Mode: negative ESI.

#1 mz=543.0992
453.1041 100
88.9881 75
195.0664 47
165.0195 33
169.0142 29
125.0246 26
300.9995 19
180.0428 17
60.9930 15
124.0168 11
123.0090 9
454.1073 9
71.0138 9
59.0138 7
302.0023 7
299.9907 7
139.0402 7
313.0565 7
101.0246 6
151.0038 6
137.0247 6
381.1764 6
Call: C22H23O16- fits the precursor and fragments; [M-H]- of C22H24O16. Structure not assigned. Collision energy 27.5.
Annotated peaks: 453.1041 C20H21O12- (C2H2O4 lost); 313.0565 C13H13O9-; 195.0664 C10H11O4-; 180.0428 C9H8O4-•; 169.0142 C7H5O5-; 165.0195 C8H5O4-; 139.0402 C7H7O3-; 137.0247 C7H5O3-; 125.0246 C6H5O3-; 124.0168 C6H4O3-•; 101.0246 C4H5O3-; 88.9881 C2HO4-; 71.0138 C3H3O2-; 60.9930 CHO3-; 59.0138 C2H3O2-

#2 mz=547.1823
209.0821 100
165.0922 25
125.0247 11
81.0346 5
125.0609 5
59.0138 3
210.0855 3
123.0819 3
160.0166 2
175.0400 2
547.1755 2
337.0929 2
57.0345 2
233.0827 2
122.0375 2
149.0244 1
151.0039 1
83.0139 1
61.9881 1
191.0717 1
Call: Formula C27H32O12 ([M-H]-), rings plus double bonds: 12. No structure assigned. Collision energy 27.5.
Annotated peaks: 209.0821 C11H13O4-; 165.0922 C10H13O2-; 125.0609 C7H9O2-; 125.0247 C6H5O3-; 81.0346 C5H5O-

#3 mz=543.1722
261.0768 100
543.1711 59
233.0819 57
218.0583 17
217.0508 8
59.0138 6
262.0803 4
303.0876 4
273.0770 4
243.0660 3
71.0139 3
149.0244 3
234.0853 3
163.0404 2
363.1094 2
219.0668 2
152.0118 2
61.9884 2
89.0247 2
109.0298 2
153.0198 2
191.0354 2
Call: C24H31O14-; most likely C24H32O14 as [M-H]-. No structure assigned. Estimated probability 0.99. Collision energy 27.5.
Annotated peaks: 543.1711 precursor; 261.0768 C14H13O5-; 233.0819 C13H13O4-; 218.0583 C12H10O4-•; 217.0508 C12H9O4-; 59.0138 C2H3O2-

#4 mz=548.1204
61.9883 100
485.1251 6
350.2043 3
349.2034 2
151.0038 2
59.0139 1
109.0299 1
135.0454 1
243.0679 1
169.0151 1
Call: No confident match or formula. Collision energy 27.5.

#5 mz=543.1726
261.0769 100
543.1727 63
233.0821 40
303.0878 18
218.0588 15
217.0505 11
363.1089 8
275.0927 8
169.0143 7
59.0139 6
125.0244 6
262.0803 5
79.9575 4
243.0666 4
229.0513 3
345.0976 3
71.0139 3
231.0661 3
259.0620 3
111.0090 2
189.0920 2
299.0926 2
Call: C24H31O14-; most likely C24H32O14 as [M-H]-. No structure assigned. Estimated probability 0.98. Collision energy 27.5.
Annotated peaks: 543.1727 precursor; 363.1089 C18H19O8-; 303.0878 C16H15O6-; 275.0927 C15H15O5-; 261.0769 C14H13O5-; 233.0821 C13H13O4-; 218.0588 C12H10O4-•; 217.0505 C12H9O4-; 169.0143 C7H5O5-; 125.0244 C6H5O3-; 59.0139 C2H3O2-

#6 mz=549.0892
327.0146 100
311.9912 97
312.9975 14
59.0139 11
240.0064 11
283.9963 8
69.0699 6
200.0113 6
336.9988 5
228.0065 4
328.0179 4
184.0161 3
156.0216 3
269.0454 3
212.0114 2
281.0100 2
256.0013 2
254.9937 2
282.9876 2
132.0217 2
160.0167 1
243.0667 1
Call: The ion is C24H21O15-. Estimated probability 0.98. Collision energy 27.5.
Annotated peaks: 59.0139 C2H3O2-
Structure candidates for C22H18O13 [M+CH3COO]-, most likely first: Nyssoside, COc1c(OC2OC(CO)C(O)C(O)C2O)cc2c(=O)oc3c4c(cc5c(=O)oc1c2c35)OCO4, p=0.15; something else, p=0.85

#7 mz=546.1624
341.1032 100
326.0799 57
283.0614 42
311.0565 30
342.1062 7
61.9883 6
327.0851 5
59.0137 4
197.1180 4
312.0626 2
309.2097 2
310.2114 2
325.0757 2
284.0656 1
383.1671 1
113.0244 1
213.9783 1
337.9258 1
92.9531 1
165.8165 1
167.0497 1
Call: No annotation. Collision energy 27.5.

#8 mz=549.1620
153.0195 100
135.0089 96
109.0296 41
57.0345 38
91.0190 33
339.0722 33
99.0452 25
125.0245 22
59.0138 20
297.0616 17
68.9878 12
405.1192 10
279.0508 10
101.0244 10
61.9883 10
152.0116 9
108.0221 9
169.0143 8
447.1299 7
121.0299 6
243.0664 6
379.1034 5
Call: C26H29O13-; most likely C26H30O13 as [M-H]-. No structure assigned. Estimated probability 0.98. Collision energy 27.5.
Annotated peaks: 447.1299 C22H23O10-; 405.1192 C20H21O9-; 379.1034 C18H19O9-; 339.0722 C15H15O9-; 297.0616 C13H13O8-; 279.0508 C13H11O7-; 243.0664 C14H11O4-; 169.0143 C7H5O5-; 153.0195 C7H5O4-; 125.0245 C6H5O3-; 121.0299 C7H5O2-; 109.0296 C6H5O2-; 101.0244 C4H5O3-; 99.0452 C5H7O2-; 59.0138 C2H3O2-; 57.0345 C3H5O-

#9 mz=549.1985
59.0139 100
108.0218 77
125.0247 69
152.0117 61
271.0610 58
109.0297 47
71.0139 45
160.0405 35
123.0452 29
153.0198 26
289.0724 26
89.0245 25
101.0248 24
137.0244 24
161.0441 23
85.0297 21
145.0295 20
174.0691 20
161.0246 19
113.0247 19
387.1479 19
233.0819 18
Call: Tentative composition C27H33O12-. Estimated probability 0.81. Collision energy 27.5.
Annotated peaks: 289.0724 C15H13O6-; 271.0610 C15H11O5-; 233.0819 C13H13O4-; 174.0691 C11H10O2-•; 161.0246 C9H5O3-; 153.0198 C7H5O4-; 152.0117 C7H4O4-•; 145.0295 C9H5O2-; 137.0244 C7H5O3-; 125.0247 C6H5O3-; 123.0452 C7H7O2-; 113.0247 C5H5O3-; 109.0297 C6H5O2-; 108.0218 C6H4O2-•; 101.0248 C4H5O3-; 89.0245 C3H5O3-; 85.0297 C4H5O2-; 71.0139 C3H3O2-; 59.0139 C2H3O2-

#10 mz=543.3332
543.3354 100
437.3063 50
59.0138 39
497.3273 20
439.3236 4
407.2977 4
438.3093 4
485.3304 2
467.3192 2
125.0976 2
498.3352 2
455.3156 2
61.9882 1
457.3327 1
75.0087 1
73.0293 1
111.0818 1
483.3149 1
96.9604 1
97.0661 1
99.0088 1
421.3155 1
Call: The ion is C32H47O7-. Estimated probability 0.95. Collision energy 27.5.
Annotated peaks: 543.3354 precursor; 497.3273 C31H45O5- (CH2O2 lost); 439.3236 C29H43O3-; 437.3063 C29H41O3-; 59.0138 C2H3O2-

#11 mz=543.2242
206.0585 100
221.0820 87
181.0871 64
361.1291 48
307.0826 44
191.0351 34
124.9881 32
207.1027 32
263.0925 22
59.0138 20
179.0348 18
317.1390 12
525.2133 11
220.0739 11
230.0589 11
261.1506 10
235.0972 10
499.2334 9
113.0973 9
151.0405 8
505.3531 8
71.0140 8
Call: The ion is C29H35O10-. Estimated probability 0.90. Collision energy 27.5.
Annotated peaks: 525.2133 C29H33O9- (H2O lost); 499.2334 C28H35O8- (CO2 lost); 361.1291 C19H21O7-; 317.1390 C18H21O5-; 307.0826 C15H15O7-; 263.0925 C14H15O5-; 261.1506 C16H21O3-; 235.0972 C13H15O4-; 230.0589 C13H10O4-•; 221.0820 C12H13O4-; 220.0739 C12H12O4-•; 207.1027 C12H15O3-; 206.0585 C11H10O4-•; 191.0351 C10H7O4-; 181.0871 C10H13O3-; 179.0348 C9H7O4-; 151.0405 C8H7O3-; 113.0973 C7H13O-; 71.0140 C3H3O2-; 59.0138 C2H3O2-

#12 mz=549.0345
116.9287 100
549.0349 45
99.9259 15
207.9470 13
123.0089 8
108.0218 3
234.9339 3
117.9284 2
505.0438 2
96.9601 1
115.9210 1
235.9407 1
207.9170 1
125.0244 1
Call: No confident match or formula. Collision energy 27.5.

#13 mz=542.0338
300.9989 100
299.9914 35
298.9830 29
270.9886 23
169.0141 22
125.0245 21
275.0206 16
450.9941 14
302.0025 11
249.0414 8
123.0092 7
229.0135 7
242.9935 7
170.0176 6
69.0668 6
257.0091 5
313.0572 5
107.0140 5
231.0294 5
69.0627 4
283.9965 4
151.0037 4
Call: No annotation. Collision energy 27.5.

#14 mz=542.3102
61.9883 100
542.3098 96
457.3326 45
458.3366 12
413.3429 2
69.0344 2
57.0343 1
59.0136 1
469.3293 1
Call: No annotation. Collision energy 27.5.

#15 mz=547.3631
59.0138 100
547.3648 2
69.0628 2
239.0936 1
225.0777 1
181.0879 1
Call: The ion is C32H51O7-. Estimated probability 0.93. Collision energy 27.5.
Annotated peaks: 547.3648 precursor; 59.0138 C2H3O2-

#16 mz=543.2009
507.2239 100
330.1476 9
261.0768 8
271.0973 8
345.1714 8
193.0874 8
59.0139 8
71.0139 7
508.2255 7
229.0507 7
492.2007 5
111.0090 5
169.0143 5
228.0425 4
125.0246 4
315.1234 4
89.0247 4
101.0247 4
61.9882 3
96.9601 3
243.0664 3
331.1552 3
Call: The ion is C26H36ClO10-. Estimated probability 0.92. Collision energy 27.5.
Annotated peaks: 507.2239 C26H35O10- (HCl lost); 345.1714 C20H25O5-; 315.1234 C18H19O5-; 271.0973 C16H15O4-; 261.0768 C14H13O5-; 229.0507 C13H9O4-; 193.0874 C11H13O3-; 169.0143 C7H5O5-; 125.0246 C6H5O3-; 111.0090 C5H3O3-; 71.0139 C3H3O2-; 59.0139 C2H3O2-

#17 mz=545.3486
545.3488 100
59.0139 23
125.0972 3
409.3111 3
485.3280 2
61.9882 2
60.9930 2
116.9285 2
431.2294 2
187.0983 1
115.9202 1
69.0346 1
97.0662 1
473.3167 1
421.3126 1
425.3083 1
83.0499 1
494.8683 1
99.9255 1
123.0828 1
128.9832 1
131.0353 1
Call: C32H49O7-; most likely C32H50O7 as [M-H]-. No structure assigned. Estimated probability 0.95. Collision energy 27.5.
Annotated peaks: 545.3488 precursor; 485.3280 C30H45O5- (C2H4O2 lost); 421.3126 C29H41O2-; 409.3111 C28H41O2-; 187.0983 C9H15O4-; 125.0972 C8H13O-; 97.0662 C6H9O-; 69.0346 C4H5O-; 60.9930 CHO3-; 59.0139 C2H3O2-

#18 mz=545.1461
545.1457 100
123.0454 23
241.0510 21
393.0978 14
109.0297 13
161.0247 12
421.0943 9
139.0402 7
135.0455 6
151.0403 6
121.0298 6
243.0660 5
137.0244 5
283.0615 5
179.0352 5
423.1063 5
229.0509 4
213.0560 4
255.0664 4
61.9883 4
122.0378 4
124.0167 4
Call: The ion is C30H25O10-. Estimated probability 1.00. Collision energy 27.5.
Annotated peaks: 545.1457 precursor; 421.0943 C23H17O8-; 393.0978 C22H17O7-; 283.0615 C16H11O5-; 255.0664 C15H11O4-; 243.0660 C14H11O4-; 241.0510 C14H9O4-; 229.0509 C13H9O4-; 213.0560 C13H9O3-; 179.0352 C9H7O4-; 161.0247 C9H5O3-; 151.0403 C8H7O3-; 139.0402 C7H7O3-; 137.0244 C7H5O3-; 135.0455 C8H7O2-; 124.0167 C6H4O3-•; 123.0454 C7H7O2-; 122.0378 C7H6O2-•; 121.0298 C7H5O2-; 109.0297 C6H5O2-

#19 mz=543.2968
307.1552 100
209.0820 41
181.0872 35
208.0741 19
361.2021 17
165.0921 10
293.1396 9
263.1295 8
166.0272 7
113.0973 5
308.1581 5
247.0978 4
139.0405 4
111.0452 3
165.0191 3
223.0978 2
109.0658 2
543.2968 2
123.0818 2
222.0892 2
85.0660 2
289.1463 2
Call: Formula C31H44O8 ([M-H]-), rings plus double bonds: 10. No structure assigned. Collision energy 27.5.
Annotated peaks: 543.2968 precursor; 361.2021 C21H29O5-; 307.1552 C17H23O5-; 293.1396 C16H21O5-; 263.1295 C15H19O4-; 209.0820 C11H13O4-; 208.0741 C11H12O4-•; 181.0872 C10H13O3-; 165.0921 C10H13O2-; 113.0973 C7H13O-

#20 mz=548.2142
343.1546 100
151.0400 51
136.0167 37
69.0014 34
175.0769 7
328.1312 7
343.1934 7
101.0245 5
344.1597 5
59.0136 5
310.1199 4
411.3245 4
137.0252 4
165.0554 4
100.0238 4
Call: Not annotated. Collision energy 27.5.

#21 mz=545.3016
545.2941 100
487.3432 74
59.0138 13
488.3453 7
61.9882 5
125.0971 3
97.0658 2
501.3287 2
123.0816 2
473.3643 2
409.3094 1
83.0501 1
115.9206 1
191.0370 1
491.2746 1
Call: Unknown. Collision energy 27.5.

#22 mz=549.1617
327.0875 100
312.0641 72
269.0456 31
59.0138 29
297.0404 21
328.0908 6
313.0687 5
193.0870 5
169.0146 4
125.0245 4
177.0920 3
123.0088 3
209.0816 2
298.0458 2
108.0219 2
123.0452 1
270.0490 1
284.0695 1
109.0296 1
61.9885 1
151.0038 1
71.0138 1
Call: C26H29O13-; most likely C24H26O11 as [M+CH3COO]-. No structure assigned. Estimated probability 0.95. Collision energy 27.5.
Annotated peaks: 327.0875 C18H15O6-; 312.0641 C17H12O6-•; 297.0404 C16H9O6-; 269.0456 C15H9O5-; 193.0870 C11H13O3-; 169.0146 C7H5O5-; 59.0138 C2H3O2-
Structure candidates for C24H26O11 [M+CH3COO]-, most likely first: COc1ccc(-c2oc3cc(OC)cc(OC4OC(CO)C(O)C(O)C4O)c3c(=O)c2OC)cc1 (in silico), p=0.04; Lethedoside a, COc1cc(OC2OC(CO)C(O)C(O)C2O)c2c(=O)cc(-c3ccc(OC)c(OC)c3)oc2c1, p=0.04; Cladrastin 7-O-glucoside, COc1ccc(-c2coc3cc(OC4OC(CO)C(O)C(O)C4O)c(OC)cc3c2=O)cc1OC, p=0.03; something else, p=0.89

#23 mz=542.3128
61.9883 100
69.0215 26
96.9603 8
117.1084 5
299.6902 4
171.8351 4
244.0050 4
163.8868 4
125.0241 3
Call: No confident match or formula. Collision energy 27.5.

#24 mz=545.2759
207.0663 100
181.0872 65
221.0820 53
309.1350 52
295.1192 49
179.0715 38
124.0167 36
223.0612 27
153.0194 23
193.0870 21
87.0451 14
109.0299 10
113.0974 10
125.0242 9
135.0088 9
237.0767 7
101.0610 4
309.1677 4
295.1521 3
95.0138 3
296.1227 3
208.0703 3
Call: Tentative composition C30H41O9-. Estimated probability 0.60. Collision energy 27.5.
Annotated peaks: 309.1350 C16H21O6-; 295.1192 C15H19O6-; 237.0767 C12H13O5-; 223.0612 C11H11O5-; 221.0820 C12H13O4-; 207.0663 C11H11O4-; 193.0870 C11H13O3-; 181.0872 C10H13O3-; 179.0715 C10H11O3-; 153.0194 C7H5O4-; 125.0242 C6H5O3-; 124.0167 C6H4O3-•; 113.0974 C7H13O-; 109.0299 C6H5O2-; 101.0610 C5H9O2-; 87.0451 C4H7O2-

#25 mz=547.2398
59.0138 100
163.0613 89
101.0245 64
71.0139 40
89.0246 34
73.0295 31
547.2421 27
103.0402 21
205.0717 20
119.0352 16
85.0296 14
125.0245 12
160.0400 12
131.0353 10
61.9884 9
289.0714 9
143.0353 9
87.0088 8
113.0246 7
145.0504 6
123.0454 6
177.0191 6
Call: The ion is C25H39O13-. Estimated probability 0.97. Collision energy 27.5.
Annotated peaks: 547.2421 precursor; 289.0714 C15H13O6-; 205.0717 C8H13O6-; 177.0191 C9H5O4-; 163.0613 C6H11O5-; 145.0504 C6H9O4-; 143.0353 C6H7O4-; 131.0353 C5H7O4-; 125.0245 C6H5O3-; 123.0454 C7H7O2-; 119.0352 C4H7O4-; 113.0246 C5H5O3-; 103.0402 C4H7O3-; 101.0245 C4H5O3-; 89.0246 C3H5O3-; 87.0088 C3H3O3-; 85.0296 C4H5O2-; 73.0295 C3H5O2-; 71.0139 C3H3O2-; 59.0138 C2H3O2-

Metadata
Study organism: Callistemon rigidus
MS platform: Q Exactive
Data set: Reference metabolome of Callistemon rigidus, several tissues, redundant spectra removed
